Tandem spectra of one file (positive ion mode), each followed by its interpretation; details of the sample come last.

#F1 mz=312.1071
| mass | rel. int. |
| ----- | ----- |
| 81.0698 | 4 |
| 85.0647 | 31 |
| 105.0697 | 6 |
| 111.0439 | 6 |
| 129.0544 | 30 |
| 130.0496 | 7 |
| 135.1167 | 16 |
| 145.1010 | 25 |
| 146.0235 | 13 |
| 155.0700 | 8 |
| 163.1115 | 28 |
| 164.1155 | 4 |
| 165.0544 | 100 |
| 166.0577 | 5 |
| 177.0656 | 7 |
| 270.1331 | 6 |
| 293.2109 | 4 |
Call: C14H18NO7+; most likely C14H17NO7 as [M+H]+. No structure assigned. Class: Carboxylic acids and derivatives. Estimated probability 0.99. Eluted at 3.3 min.
Possible structures for C14H17NO7 [M+H]+ (probability): 2-[(3,5-dimethoxybenzoyl)amino]pentanedioic acid, COc1cc(OC)cc(C(=O)NC(CCC(=O)O)C(=O)O)c1 (44%); 2-[(3,4-dimethoxybenzoyl)amino]pentanedioic acid, COc1ccc(C(=O)NC(CCC(=O)O)C(=O)O)cc1OC (in silico) (3%); not listed (53%)
Fragment ions: 81.0698 C6H9+; 85.0647 C5H9O+; 105.0697 C8H9+; 111.0439 C6H7O2+; 129.0544 C6H9O3+ (C8H9NO4 lost); 130.0496 C5H8NO3+ (C9H10O4 lost); 135.1167 C10H15+ (C4H3NO7 lost); 145.1010 C11H13+ (C3H5NO7 lost); 155.0700 C8H11O3+ (C6H7NO4 lost); 163.1115 C11H15O+ (C3H3NO6 lost); 165.0544 C9H9O3+ (C5H9NO4 lost)

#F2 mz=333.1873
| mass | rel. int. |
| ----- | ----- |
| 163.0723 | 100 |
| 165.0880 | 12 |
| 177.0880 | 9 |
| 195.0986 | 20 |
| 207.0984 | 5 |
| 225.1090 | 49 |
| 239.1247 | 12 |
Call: C12H25N6O5+; most likely C12H24N6O5 as [M+H]+. No structure assigned. Estimated probability 0.98. Eluted at 3.3 min.
Possible structures for C12H24N6O5 [M+H]+ (probability): COCN(COC)c1nc(NCO)nc(N(COC)COC)n1 (47%); COCNc1nc(N(CO)COC)nc(N(COC)COC)n1 (30%); not listed (23%)
Fragment ions: 163.0723 C6H7N6+ (C6H18O5 lost); 165.0880 C6H9N6+ (C6H16O5 lost); 177.0880 C7H9N6+ (C5H16O5 lost); 239.1247 C9H15N6O2+ (C3H10O3 lost)

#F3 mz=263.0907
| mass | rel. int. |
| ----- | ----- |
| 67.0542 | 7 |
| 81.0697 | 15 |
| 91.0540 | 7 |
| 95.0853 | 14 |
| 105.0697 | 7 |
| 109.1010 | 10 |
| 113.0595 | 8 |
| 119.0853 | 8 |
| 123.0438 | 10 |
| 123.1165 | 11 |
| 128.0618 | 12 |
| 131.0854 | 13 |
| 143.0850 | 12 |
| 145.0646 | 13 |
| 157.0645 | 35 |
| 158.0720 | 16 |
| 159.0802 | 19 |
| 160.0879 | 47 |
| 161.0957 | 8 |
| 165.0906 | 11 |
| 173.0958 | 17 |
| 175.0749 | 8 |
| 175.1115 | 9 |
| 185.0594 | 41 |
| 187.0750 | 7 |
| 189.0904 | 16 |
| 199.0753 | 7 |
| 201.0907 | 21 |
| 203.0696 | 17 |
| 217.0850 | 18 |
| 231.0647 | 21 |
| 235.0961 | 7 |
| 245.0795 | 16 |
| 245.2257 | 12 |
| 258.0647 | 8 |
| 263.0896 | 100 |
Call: Composition C14H15O5+; not identified further. Estimated probability 0.99. Eluted at 3.3 min.
Possible structures for C14H14O5 [M+H]+ (probability): COc1cc(C)c2c(c1)C1OC(=O)CC1(C)OC2=O (6%); COC(=O)C12CC(=O)OC1c1cc(OC)ccc1C2 (5%); CC=C1C(=O)OC23C=CC4C(OC)=COC(OC12)C43 (in silico) (5%); COC(=O)C1=CC2C=C(C)C1C1(CCC(=O)O1)C2=O (3%); not listed (81%)
Fragment ions: 67.0542 C5H7+ (C9H8O5 lost); 81.0697 C6H9+ (C8H6O5 lost); 91.0540 C7H7+ (C7H8O5 lost); 95.0853 C7H11+ (C7H4O5 lost); 105.0697 C8H9+ (C6H6O5 lost); 113.0595 C6H9O2+ (C8H6O3 lost); 119.0853 C9H11+ (C5H4O5 lost); 123.0438 C7H7O2+ (C7H8O3 lost); 128.0618 C10H8+•; 131.0854 C10H11+ (C4H4O5 lost); 143.0850 C11H11+ (C3H4O5 lost); 145.0646 C10H9O+ (C4H6O4 lost); 157.0645 C11H9O+ (C3H6O4 lost); 158.0720 C11H10O+•; 159.0802 C11H11O+ (C3H4O4 lost); 160.0879 C11H12O+•; 161.0957 C11H13O+ (C3H2O4 lost); 165.0906 C10H13O2+ (C4H2O3 lost); 173.0958 C12H13O+ (C2H2O4 lost); 175.0749 C11H11O2+ (C3H4O3 lost); 175.1115 C12H15O+ (C2O4 lost); 185.0594 C12H9O2+ (C2H6O3 lost); 187.0750 C12H11O2+ (C2H4O3 lost); 189.0904 C12H13O2+ (C2H2O3 lost); 199.0753 C13H11O2+ (CH2O2 + H2O lost); 201.0907 C13H13O2+ (CH2O3 lost); 203.0696 C12H11O3+ (C2H4O2 lost); 217.0850 C13H13O3+ (CH2O2 lost); 231.0647 C13H11O4+ (CH4O lost); 235.0961 C13H15O4+ (CO lost); 245.0795 C14H13O4+ (H2O lost); 263.0896 precursor

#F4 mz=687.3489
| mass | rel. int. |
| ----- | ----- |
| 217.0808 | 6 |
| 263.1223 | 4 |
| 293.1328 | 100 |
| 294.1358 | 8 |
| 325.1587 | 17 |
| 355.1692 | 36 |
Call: C24H48N12NaO10+; most likely C12H24N6O5 as [2M+Na]+. No structure assigned. Another ion of the same compound would help confirm this. Estimated probability 0.91. Eluted at 3.3 min.

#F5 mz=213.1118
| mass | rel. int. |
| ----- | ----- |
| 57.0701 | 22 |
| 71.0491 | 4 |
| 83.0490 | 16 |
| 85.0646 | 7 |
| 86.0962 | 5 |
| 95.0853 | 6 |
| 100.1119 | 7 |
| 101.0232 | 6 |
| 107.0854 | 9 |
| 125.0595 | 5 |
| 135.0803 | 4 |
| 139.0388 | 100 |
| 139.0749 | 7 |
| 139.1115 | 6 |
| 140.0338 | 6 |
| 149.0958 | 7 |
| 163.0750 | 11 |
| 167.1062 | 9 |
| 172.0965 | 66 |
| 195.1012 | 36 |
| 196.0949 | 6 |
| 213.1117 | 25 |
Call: C11H17O4+; most likely C11H16O4 as [M+H]+. No structure assigned. Estimated probability 1.00. Eluted at 3.4 min.
Fragment ions: 57.0701 C4H9+ (C7H8O4 lost); 71.0491 C4H7O+ (C7H10O3 lost); 83.0490 C5H7O+ (C6H10O3 lost); 85.0646 C5H9O+ (C6H8O3 lost); 95.0853 C7H11+ (C4H6O4 lost); 101.0232 C4H5O3+ (C7H12O lost); 107.0854 C8H11+ (C3H6O4 lost); 125.0595 C7H9O2+ (C4H8O2 lost); 135.0803 C9H11O+ (C2H6O3 lost); 139.0388 C7H7O3+ (C4H10O lost); 139.0749 C8H11O2+ (C3H6O2 lost); 139.1115 C9H15O+ (C2H2O3 lost); 149.0958 C10H13O+ (CH2O2 + H2O lost); 163.0750 C10H11O2+ (CH6O2 lost); 167.1062 C10H15O2+ (CH2O2 lost); 195.1012 C11H15O3+ (H2O lost); 213.1117 precursor

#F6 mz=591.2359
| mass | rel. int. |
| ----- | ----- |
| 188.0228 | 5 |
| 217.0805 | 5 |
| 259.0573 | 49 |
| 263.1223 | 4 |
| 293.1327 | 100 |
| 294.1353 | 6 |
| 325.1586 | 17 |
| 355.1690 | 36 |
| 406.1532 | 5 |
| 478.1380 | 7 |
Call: Unassigned. Eluted at 3.4 min.

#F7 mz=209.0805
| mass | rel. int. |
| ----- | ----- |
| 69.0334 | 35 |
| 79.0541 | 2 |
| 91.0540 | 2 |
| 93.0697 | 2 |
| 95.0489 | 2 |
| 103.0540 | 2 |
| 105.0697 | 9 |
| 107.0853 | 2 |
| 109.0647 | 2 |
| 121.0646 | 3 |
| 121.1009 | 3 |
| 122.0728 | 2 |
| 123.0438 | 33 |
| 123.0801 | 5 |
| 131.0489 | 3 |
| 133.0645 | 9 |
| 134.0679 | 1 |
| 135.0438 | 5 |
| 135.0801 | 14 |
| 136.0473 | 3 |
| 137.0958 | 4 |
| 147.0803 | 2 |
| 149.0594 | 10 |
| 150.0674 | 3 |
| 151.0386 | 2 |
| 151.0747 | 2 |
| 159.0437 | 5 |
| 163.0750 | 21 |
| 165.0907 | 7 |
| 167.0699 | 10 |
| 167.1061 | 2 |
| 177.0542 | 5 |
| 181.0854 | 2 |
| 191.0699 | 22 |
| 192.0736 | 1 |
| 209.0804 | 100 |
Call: Composition C11H13O4+; not identified further. Estimated probability 1.00. Eluted at 3.4 min.
Fragment ions: 69.0334 C4H5O+ (C7H8O3 lost); 79.0541 C6H7+ (C5H6O4 lost); 91.0540 C7H7+ (C4H6O4 lost); 93.0697 C7H9+ (C4H4O4 lost); 95.0489 C6H7O+ (C5H6O3 lost); 103.0540 C8H7+ (C3H6O4 lost); 105.0697 C8H9+ (C3H4O4 lost); 107.0853 C8H11+ (C3H2O4 lost); 109.0647 C7H9O+ (C4H4O3 lost); 121.0646 C8H9O+ (C3H4O3 lost); 121.1009 C9H13+ (C2O4 lost); 123.0438 C7H7O2+ (C4H6O2 lost); 123.0801 C8H11O+ (C3H2O3 lost); 131.0489 C9H7O+ (C2H6O3 lost); 133.0645 C9H9O+ (C2H4O3 lost); 135.0438 C8H7O2+ (C3H6O2 lost); 135.0801 C9H11O+ (C2H2O3 lost); 137.0958 C9H13O+ (C2O3 lost); 147.0803 C10H11O+ (CH2O3 lost); 149.0594 C9H9O2+ (C2H4O2 lost); 151.0386 C8H7O3+ (C3H6O lost); 151.0747 C9H11O2+ (C2H2O2 lost); 159.0437 C10H7O2+ (CH6O2 lost); 163.0750 C10H11O2+ (CH2O2 lost); 165.0907 C10H13O2+ (CO2 lost); 167.0699 C9H11O3+ (C2H2O lost); 177.0542 C10H9O3+ (CH4O lost); 181.0854 C10H13O3+ (CO lost); 191.0699 C11H11O3+ (H2O lost); 209.0804 precursor

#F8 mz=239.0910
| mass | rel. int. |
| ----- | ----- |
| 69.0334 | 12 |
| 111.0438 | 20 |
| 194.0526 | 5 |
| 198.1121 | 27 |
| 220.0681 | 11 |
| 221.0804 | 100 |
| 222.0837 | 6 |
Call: C12H15O5+; most likely C12H14O5 as [M+H]+. No structure assigned. Estimated probability 0.97. Eluted at 3.4 min.
Possible structures for C12H14O5 [M+H]+ (probability): Radicinol, CC=Cc1cc2c(c(=O)o1)C(O)C(O)C(C)O2 (20%); CC=Cc1cc2c(c(=O)o1)C(O)C(C(C)O)O2 (13%); not listed (67%)
Fragment ions: 69.0334 C4H5O+ (C8H10O4 lost); 111.0438 C6H7O2+ (C6H8O3 lost); 221.0804 C12H13O4+ (H2O lost)

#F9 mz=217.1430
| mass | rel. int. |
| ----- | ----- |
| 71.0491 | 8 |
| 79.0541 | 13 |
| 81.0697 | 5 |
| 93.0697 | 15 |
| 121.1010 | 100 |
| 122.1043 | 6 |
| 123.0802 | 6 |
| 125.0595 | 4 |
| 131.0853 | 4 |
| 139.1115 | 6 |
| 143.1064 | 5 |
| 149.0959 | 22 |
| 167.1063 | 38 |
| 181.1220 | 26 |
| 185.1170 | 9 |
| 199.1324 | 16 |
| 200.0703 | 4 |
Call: C11H21O4+; most likely C11H20O4 as [M+H]+. No structure assigned. Estimated probability 0.96. Eluted at 3.4 min.
Fragment ions: 71.0491 C4H7O+ (C7H14O3 lost); 79.0541 C6H7+ (C5H14O4 lost); 81.0697 C6H9+ (C5H12O4 lost); 93.0697 C7H9+ (C4H12O4 lost); 121.1010 C9H13+ (C2H8O4 lost); 123.0802 C8H11O+ (C3H10O3 lost); 131.0853 C10H11+ (CH10O4 lost); 139.1115 C9H15O+ (C2H6O3 lost); 143.1064 C8H15O2+ (C3H6O2 lost); 149.0959 C10H13O+ (CH8O3 lost); 167.1063 C10H15O2+ (CH6O2 lost); 181.1220 C11H17O2+ (2 H2O lost); 185.1170 C10H17O3+ (CH4O lost); 199.1324 C11H19O3+ (H2O lost)

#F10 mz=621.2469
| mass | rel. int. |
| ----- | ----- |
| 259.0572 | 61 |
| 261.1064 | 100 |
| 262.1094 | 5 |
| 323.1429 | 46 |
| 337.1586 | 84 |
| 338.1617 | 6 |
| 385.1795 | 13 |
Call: Not annotated. Eluted at 3.4 min.

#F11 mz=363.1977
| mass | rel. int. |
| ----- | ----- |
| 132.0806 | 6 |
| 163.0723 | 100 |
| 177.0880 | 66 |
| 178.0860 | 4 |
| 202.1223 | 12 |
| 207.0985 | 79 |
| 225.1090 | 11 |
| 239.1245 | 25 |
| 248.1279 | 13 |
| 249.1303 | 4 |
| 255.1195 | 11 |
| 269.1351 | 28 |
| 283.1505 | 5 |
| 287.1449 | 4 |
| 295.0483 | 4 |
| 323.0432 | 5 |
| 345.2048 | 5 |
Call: C13H27N6O6+; most likely C13H26N6O6 as [M+H]+. No structure assigned. Estimated probability 0.91. Eluted at 3.4 min.
Possible structures for C13H26N6O6 [M+H]+ (probability): COCN(CO)c1nc(N(CO)COC)nc(N(COC)COC)n1 (46%); COCN(COC)c1nc(N(CO)CO)nc(N(COC)COC)n1 (23%); not listed (31%)
Fragment ions: 132.0806 C9H10N+; 163.0723 C6H7N6+; 177.0880 C7H9N6+ (C6H18O6 lost); 178.0860 C10H12NO2+ (C3H15N5O4 lost); 269.1351 C10H17N6O3+ (C3H10O3 lost); 283.1505 C11H19N6O3+ (C2H8O3 lost); 287.1449 C10H19N6O4+ (C3H8O2 lost)

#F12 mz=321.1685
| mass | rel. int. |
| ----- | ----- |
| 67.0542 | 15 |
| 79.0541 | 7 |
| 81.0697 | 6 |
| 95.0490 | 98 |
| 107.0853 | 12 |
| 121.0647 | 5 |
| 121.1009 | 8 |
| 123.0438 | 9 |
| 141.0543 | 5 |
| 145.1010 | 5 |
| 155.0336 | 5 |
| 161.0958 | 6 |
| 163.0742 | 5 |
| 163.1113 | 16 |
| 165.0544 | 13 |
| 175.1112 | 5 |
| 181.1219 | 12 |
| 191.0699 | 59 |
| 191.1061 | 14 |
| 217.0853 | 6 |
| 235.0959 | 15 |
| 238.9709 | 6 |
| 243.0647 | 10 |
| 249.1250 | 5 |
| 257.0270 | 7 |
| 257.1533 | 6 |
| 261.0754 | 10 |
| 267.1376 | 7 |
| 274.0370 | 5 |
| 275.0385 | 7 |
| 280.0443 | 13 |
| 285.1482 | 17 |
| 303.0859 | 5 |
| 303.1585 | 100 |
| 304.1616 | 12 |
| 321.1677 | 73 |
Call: C18H25O5+; most likely C18H24O5 as [M+H]+. No structure assigned. Estimated probability 0.91. Eluted at 3.4 min.
Fragment ions: 67.0542 C5H7+; 79.0541 C6H7+; 81.0697 C6H9+; 95.0490 C6H7O+; 107.0853 C8H11+; 121.0647 C8H9O+; 121.1009 C9H13+; 123.0438 C7H7O2+ (C11H18O3 lost); 141.0543 C7H9O3+ (C11H16O2 lost); 145.1010 C11H13+ (C7H12O5 lost); 155.0336 C7H7O4+ (C11H18O lost); 161.0958 C11H13O+ (C7H12O4 lost); 163.0742 C10H11O2+ (C8H14O3 lost); 163.1113 C11H15O+ (C7H10O4 lost); 165.0544 C9H9O3+ (C9H16O2 lost); 175.1112 C12H15O+ (C6H10O4 lost); 181.1219 C11H17O2+ (C7H8O3 lost); 191.0699 C11H11O3+ (C7H14O2 lost); 191.1061 C12H15O2+ (C6H10O3 lost); 217.0853 C13H13O3+ (C5H12O2 lost); 235.0959 C13H15O4+ (C5H10O lost); 257.1533 C17H21O2+ (CH2O2 + H2O lost); 267.1376 C18H19O2+ (3 H2O lost); 285.1482 C18H21O3+ (2 H2O lost); 303.1585 C18H23O4+ (H2O lost); 321.1677 precursor

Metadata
Instrument: Q Exactive
Method: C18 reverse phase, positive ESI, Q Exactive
Run type: pooled QC
Project: Chemical and Genetic Fungal Diversity
Repository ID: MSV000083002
